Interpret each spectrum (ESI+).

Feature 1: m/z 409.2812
409.2806:100 C21H37N4O4+ (precursor)
222.1122:99 C12H16NO3+
100.0761:60 C5H10NO+
171.1490:43 C9H19N2O+
293.1852:35
123.0439:19 C7H7O2+
165.0548:16 C9H9O3+
112.1123:7 C7H14N+
58.0658:3
84.0810:3
-> Likely formula C21H36N4O4 ([M+H]+, ion C21H37N4O4+). Class: Phenols. Estimated probability 0.97. Eluted at 0.5 min.
Possible structures for C21H36N4O4 [M+H]+ (probability): CC(=O)NCCCNCCCCNCCCNC(=O)CCc1ccc(O)c(O)c1 (in silico), p=20%; CC(=O)NCCCNCCCCN(CCCN)C(=O)CCc1ccc(O)c(O)c1 (in silico), p=3%; none of these, p=77%

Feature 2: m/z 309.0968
97.0289:100 C5H5O2+
177.0546:96 C10H9O3+
145.0284:42 C9H5O2+
117.0338:9 C8H5O+
167.0341:5 C8H7O4+
221.0810:5 C12H13O4+ (C3H4O3 lost)
91.9638:5
85.0289:5 C4H5O2+
291.0853:4
227.0698:3
75.0446:3
-> Composition C15H17O7+; not identified further. Estimated probability 0.99. Eluted at 1.4 min.

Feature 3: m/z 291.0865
245.0808:100 C14H13O4+ (CH2O2 lost)
291.0863:82 C15H15O6+ (precursor)
217.0861:46 C13H13O3+ (C2H2O3 lost)
157.0652:30 C11H9O+
189.0905:30
227.0702:29 C14H11O3+ (CH2O2 + H2O lost)
199.0754:26 C13H11O2+ (C2H4O4 lost)
97.0289:23 C5H5O2+
189.0547:23 C11H9O3+
273.0762:19 C15H13O5+ (H2O lost)
169.0650:17 C12H9O+
129.0701:17 C10H9+
185.0600:16 C12H9O2+
93.0341:14 C6H5O+
151.0390:14 C8H7O3+
91.9701:13
215.0693:12
167.0336:11 C8H7O4+
-> Composition C15H15O6+; not identified further. Estimated probability 1.00. Eluted at 1.4 min.

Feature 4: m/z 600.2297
223.0598:100 C11H11O5+
163.0389:15 C9H7O3+
249.1120:12 C14H17O4+
119.0496:11 C8H7O+
179.0695:11
91.9694:11
91.0547:9 C7H7+
161.0595:9 C10H9O2+
151.0755:8 C9H11O2+
142.0291:6
212.8392:6
147.0436:6 C9H7O2+
180.0417:6
137.0594:6 C8H9O2+
386.0661:6
235.8662:5
-> Likely formula C27H34O14 ([M+NH4]+, ion C27H38NO14+). Estimated probability 0.95. Eluted at 1.3 min.

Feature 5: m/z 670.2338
137.0599:100 C8H9O2+
127.0394:77 C6H7O3+
299.0919:57 C17H15O5+
103.0396:54 C4H7O3+
329.1020:47 C18H17O6+
85.0294:46 C4H5O2+
317.1017:36 C17H17O6+
145.0499:29 C6H9O4+
97.0292:25 C5H5O2+
347.1129:24 C18H19O7+
163.0606:24 C6H11O5+
109.0290:22 C6H5O2+
99.0447:22 C5H7O2+
297.0760:22 C17H13O5+
91.9630:13
307.1028:12 C12H19O9+
313.1091:11 C18H17O5+
534.9033:8
-> Likely formula C30H36O16 ([M+NH4]+, ion C30H40NO16+). Estimated probability 0.98. Eluted at 1.5 min.
Possible structures for C30H36O16 [M+NH4]+ (probability): COc1cc(C2Oc3c(OC)cc(C(=O)O)cc3C2CO)ccc1OC1OC(COC(=O)CC(C)(O)CC(=O)O)C(O)C(O)C1O (in silico), p=11%; none of these, p=89%

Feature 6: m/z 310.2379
310.2377:100 C18H32NO3+ (precursor)
85.0291:76 C4H5O2+
293.1225:71
292.2278:43 C18H30NO2+ (H2O lost)
71.0499:30 C4H7O+
129.0551:25 C6H9O3+
83.0498:18 C5H7O+
111.0444:16 C6H7O2+
153.0547:14 C8H9O3+
239.0923:13
138.1279:12 C9H16N+
147.0655:12
257.1018:12
86.0325:11
275.1129:10
101.0603:7 C5H9O2+
215.1364:6
84.9955:6
-> Composition C18H32NO3+; not identified further. Estimated probability 0.93. Eluted at 2.2 min.

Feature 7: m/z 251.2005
81.0706:100 C6H9+
67.0551:89 C5H7+
95.0862:52 C7H11+
251.2011:35 C16H27O2+ (precursor)
93.0703:29 C7H9+
121.1015:28 C9H13+
135.1168:27 C10H15+
109.1014:20 C8H13+
107.0860:19 C8H11+
59.0501:16 C3H7O+
79.0549:16 C6H7+
123.1170:14 C9H15+
163.1117:14 C11H15O+ (C5H12O lost)
137.1319:12 C10H17+
177.1270:12 C12H17O+ (C4H10O lost)
149.1329:12 C11H17+
69.0706:11 C5H9+
149.0962:10 C10H13O+
-> Composition C16H27O2+; not identified further. Estimated probability 1.00. Eluted at 4.0 min.

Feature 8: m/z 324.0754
61.0115:100 C2H5S+
278.0692:30 C10H16NO6S+ (CH2O2 lost)
56.0503:26 C3H6N+
104.0532:25 C4H10NS+
260.0583:21 C10H14NO5S+ (CH2O2 + H2O lost)
156.0286:18 C6H6NO4+
212.0551:12 C9H10NO5+
258.0607:9 C10H12NO7+ (CH6OS lost)
230.0655:7 C9H12NO6+ (C2H6O2S lost)
129.0181:7 C5H5O4+
176.0341:6 C9H6NO3+
194.0456:5 C9H8NO4+
306.0626:4
288.0537:4
222.0401:4
105.0369:4
106.0759:3
164.0331:3
-> Likely formula C11H17NO8S ([M+H]+, ion C11H18NO8S+). Class: Carboxylic acids and derivatives. Estimated probability 0.99. Eluted at 0.7 min.
Possible structures for C11H17NO8S [M+H]+ (probability): CSCCC(NC(=O)C(O)(CC(=O)O)CC(=O)O)C(=O)O, p=22%; CSCCC(NC(=O)CC(O)(CC(=O)O)C(=O)O)C(=O)O, p=17%; CSCCC(N)C(=O)OC(=O)CC(O)(CC(=O)O)C(=O)O, p=4%; none of these, p=57%

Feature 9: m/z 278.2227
72.0817:100 C4H10N+
261.1963:51 C16H25N2O+ (NH3 lost)
278.2227:38 C16H28N3O+ (precursor)
190.1226:32 C12H16NO+ (C4H12N2 lost)
128.0710:18
207.1495:16 C12H19N2O+ (C4H9N lost)
126.1281:15 C8H16N+
260.1503:10
163.0384:8
214.1433:7
116.0711:6
123.0065:6
63.0433:5
-> Likely formula C16H27N3O ([M+H]+, ion C16H28N3O+). Estimated probability 0.97. Eluted at 0.7 min.
Possible structures for C16H27N3O [M+H]+ (probability): NCCCCNCCCCNC(=O)Cc1ccccc1 (in silico), p=18%; Cc1ccc(C(=O)NCCCCNCCCCN)cc1 (in silico), p=4%; none of these, p=78%

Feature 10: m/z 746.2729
121.0648:100 C8H9O+
201.0539:52
488.1684:50
462.1900:43
323.0901:35 C23H15S+
325.1069:27
625.2526:21 C37H39NO6S+•
272.1278:17
137.0597:17 C8H9O2+
291.0641:15 C10H15N2O6S+
354.1319:13
237.0908:12
460.1745:12
297.1112:12 C10H21N2O6S+
256.0624:11
293.0804:10
282.0890:9
265.0868:9
-> Likely formula C39H43N3O10S ([M+H]+, ion C39H44N3O10S+). Estimated probability 0.96. Eluted at 2.1 min.
Possible structures for C39H43N3O10S [M+H]+ (probability): COc1cc(C(SCC(N)C(=O)O)C2C(=O)N(CCc3ccc(O)cc3)C(c3ccc(O)c(OC)c3)C2C(=O)NCCc2ccc(O)cc2)ccc1O (in silico), p=7%; COc1cc(C=C(C(=O)NCCc2ccc(O)cc2)C(C(=O)NCCc2ccc(O)cc2)C(SCC(N)C(=O)O)c2ccc(O)c(OC)c2)ccc1O (in silico), p=5%; none of these, p=88%

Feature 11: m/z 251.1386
163.0386:100 C9H7O3+ (C4H12N2 lost)
72.0814:23 C4H10N+
89.1078:20 C4H13N2+
251.1381:19 C13H19N2O3+ (precursor)
234.1118:13
145.0281:7
135.0437:4 C8H7O2+
-> Tentative composition C13H19N2O3+. Another ion of the same compound would help confirm this. Estimated probability 0.63. Eluted at 0.6 min.

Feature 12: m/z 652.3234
222.1124:100 C12H16NO3+
652.3218:68 C35H46N3O9+ (precursor)
236.1282:44 C13H18NO3+
293.1858:31 C16H25N2O3+
470.2661:29 C26H36N3O5+
123.0442:24 C7H7O2+
137.0597:23 C8H9O2+
456.2491:23 C25H34N3O5+
165.0543:21 C9H9O3+
488.2758:19 C26H38N3O6+
307.2007:14
72.0816:13 C4H10N+
474.2586:10
112.1124:8 C7H14N+
100.0760:7 C5H10NO+
221.1284:7 C12H17N2O2+
91.9623:5
250.1434:3
-> Likely formula C35H45N3O9 ([M+H]+, ion C35H46N3O9+). Estimated probability 0.93. Eluted at 1.9 min.
Possible structures for C35H45N3O9 [M+H]+ (probability): COc1cc(CCC(=O)NCCCCN(CCCNC(=O)CCc2ccc(O)c(O)c2)C(=O)CCc2ccc(O)c(O)c2)ccc1O (in silico), p=5%; O=C(CCc1ccc(O)c(O)c1)NCCCCN(CCCNC(=O)CCc1ccc(O)c(O)c1)C(=O)CCCc1ccc(O)c(O)c1 (in silico), p=4%; COc1cc(CCC(=O)N(CCCCNC(=O)CCc2ccc(O)c(O)c2)CCCNC(=O)CCc2ccc(O)c(O)c2)ccc1O (in silico), p=3%; COc1cc(CCC(=O)NCCCN(CCCCNC(=O)CCc2ccc(O)c(O)c2)C(=O)CCc2ccc(O)c(O)c2)ccc1O (in silico), p=3%; none of these, p=85%

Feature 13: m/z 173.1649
156.1383:100 C9H18NO+ (NH3 lost)
72.0815:59 C4H10N+
173.1646:33 C9H21N2O+ (precursor)
150.0142:33
146.9613:29
167.9713:17
122.0195:17
123.9454:17
85.0654:16 C5H9O+ (C4H12N2 lost)
128.9510:15
57.0709:14 C4H9+
55.9354:13
90.9483:10
149.9406:10
125.9610:9
72.9379:9
149.9613:8
149.9785:8
-> Likely formula C9H20N2O ([M+H]+, ion C9H21N2O+). Estimated probability 0.98. Eluted at 0.6 min.

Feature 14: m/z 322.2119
177.0543:100 C10H9O3+
234.1120:69
72.0815:53 C4H10N+
322.2122:49 C17H28N3O3+ (precursor)
145.0282:41 C9H5O2+
305.1851:29
146.1654:7 C7H20N3+
304.1390:6
286.1278:6
70.0658:6 C4H8N+
180.1020:5 C10H14NO2+
100.0760:5 C5H10NO+
129.1386:5 C7H17N2+
125.0472:4
112.1120:4 C7H14N+
117.0341:4
302.7101:3
100.1124:3
-> Likely formula C17H27N3O3 ([M+H]+, ion C17H28N3O3+). Estimated probability 0.98. Eluted at 0.5 min.
Possible structures for C17H27N3O3 [M+H]+ (probability): COc1cc(C=CC(=O)NCCCNCCCCN)ccc1O (in silico), p=18%; COc1cc(C=CC(=O)NCCCCNCCCN)ccc1O, p=16%; none of these, p=66%

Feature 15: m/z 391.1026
151.0392:100 C8H7O3+
149.0235:51 C8H5O3+
193.0497:40 C10H9O4+
178.0626:38 C10H10O3+•
196.0732:22 C10H12O4+•
391.1024:15 C19H19O9+ (precursor)
135.0445:11 C8H7O2+
137.0600:10 C8H9O2+
107.0498:9 C7H7O+
71.0864:9 C5H11+
149.0595:8 C9H9O2+
195.0647:8
167.0706:7 C9H11O3+
165.0547:7 C9H9O3+
153.0547:6 C8H9O3+
57.0708:6 C4H9+
79.0549:6 C6H7+
163.0391:6 C9H7O3+
-> Tentative composition C19H19O9+. Estimated probability 0.65. Eluted at 1.1 min.

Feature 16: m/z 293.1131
293.1126:100 C14H17N2O5+ (precursor)
85.0294:37 C4H5O2+
71.0500:18 C4H7O+
129.0552:12 C6H9O3+
83.0499:12 C5H7O+
229.0742:10 C13H11NO3+•
111.0443:9 C6H7O2+
153.0546:8 C8H9O3+
101.0603:6 C5H9O2+
61.9304:5
149.0120:5
239.0945:5
81.0716:5
263.9030:5
278.1256:4
-> C14H17N2O5+ fits the precursor and fragments; [M+H]+ of C14H16N2O5. Structure not assigned. Eluted at 1.9 min.

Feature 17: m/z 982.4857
429.3000:100 C27H41O4+
139.1118:62 C9H15O+
411.2887:61 C27H39O3+
393.2785:31 C27H37O2+
85.0656:21 C5H9O+
273.1857:18 C18H25O2+
125.0965:15 C8H13O+
605.3304:15
447.3069:11 C34H39+
213.1641:10 C16H21+
255.1741:10 C18H23O+
135.1169:10 C10H15+
107.0858:9 C8H11+
251.1790:9 C19H23+
375.2691:8 C27H35O+
81.0706:8 C6H9+
121.1014:8 C9H13+
69.0342:7 C4H5O+
-> Likely formula C45H72O22 ([M+NH4]+, ion C45H76NO22+). Estimated probability 0.93. Eluted at 2.1 min.

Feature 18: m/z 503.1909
137.0598:100 C8H9O2+
187.0753:31 C12H11O2+
85.0288:29 C4H5O2+
341.1379:25 C20H21O5+
323.1275:22 C20H19O4+
217.0864:16 C13H13O3+
201.0913:13 C13H13O2+
325.1440:13 C20H21O4+
311.1264:11
291.1011:9 C19H15O3+
189.0913:8 C12H13O2+
97.0289:8 C5H5O2+
175.0757:7 C11H11O2+
231.0808:6 C17H11O+
323.9042:6
375.3320:6
292.0773:6
377.8657:6
-> Composition C26H31O10+; not identified further. Estimated probability 0.99. Eluted at 1.2 min.

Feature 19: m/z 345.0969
313.0706:100 C17H13O6+ (CH4O lost)
177.0547:74 C10H9O3+
178.0262:37 C9H6O4+•
149.0595:34 C9H9O2+
345.0968:32 C18H17O7+ (precursor)
168.0416:19 C8H8O4+•
119.0494:16 C8H7O+
221.0450:14 C11H9O5+
146.0361:13 C9H6O2+•
95.0497:9 C6H7O+
134.0358:9
178.0625:9
118.0417:7
121.0651:7 C8H9O+
121.0285:6 C7H5O2+
147.0445:6 C9H7O2+
75.0447:5 C3H7O2+
135.0442:5 C8H7O2+
-> Composition C18H17O7+; not identified further. Estimated probability 0.99. Eluted at 2.5 min.

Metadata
Sample origin: Solanum tuberosum
Mass spectrometer: Orbitrap
Study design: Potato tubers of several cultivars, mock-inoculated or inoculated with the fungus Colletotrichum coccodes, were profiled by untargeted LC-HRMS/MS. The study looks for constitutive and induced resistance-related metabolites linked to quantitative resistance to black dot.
Material: tuber skin (periderm)
Extract: methanol with 1% acetic acid
Tags: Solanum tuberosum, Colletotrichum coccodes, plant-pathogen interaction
